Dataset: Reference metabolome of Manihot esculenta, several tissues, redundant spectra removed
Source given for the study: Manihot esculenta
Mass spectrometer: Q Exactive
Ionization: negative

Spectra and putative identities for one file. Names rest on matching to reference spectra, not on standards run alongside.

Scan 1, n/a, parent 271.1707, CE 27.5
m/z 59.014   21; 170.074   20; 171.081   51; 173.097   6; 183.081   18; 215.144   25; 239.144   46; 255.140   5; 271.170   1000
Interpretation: Likely formula C18H24O2 ([M-H]-, ion C18H23O2-). Estimated probability 0.98.
Candidates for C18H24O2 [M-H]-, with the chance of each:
31% 3beta,12-Dihydroxy-13-methyl-6,8,11,13-podocarpatetraene, Cc1cc2c(cc1O)C1(C)CCC(O)C(C)(C)C1C=C2
4% Przewalskin, Cc1cc2c(cc1O)C13CCCC(C)(C)C1CC2OC3
65% not listed

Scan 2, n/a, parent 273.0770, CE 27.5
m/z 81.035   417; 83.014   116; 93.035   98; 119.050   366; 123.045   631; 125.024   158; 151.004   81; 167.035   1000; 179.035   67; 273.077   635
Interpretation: Fragment formulas: 167.035 C8H7O4-, 123.045 C7H7O2-. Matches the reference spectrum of phloretin. Formula C15H14O5, ion [M-H]-, structure c1(CCC(=O)c2c(O)cc(O)cc2O)ccc(O)cc1. Class: Linear 1,3-diarylpropanoids.

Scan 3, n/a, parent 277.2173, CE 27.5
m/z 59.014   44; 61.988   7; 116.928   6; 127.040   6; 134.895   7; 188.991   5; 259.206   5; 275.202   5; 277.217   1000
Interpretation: Assigned ions: 259.206 C18H27O-, 59.014 C2H3O2-. Composition C18H29O2-; not identified further. Likely class: Fatty Acyls. Estimated probability 1.00.
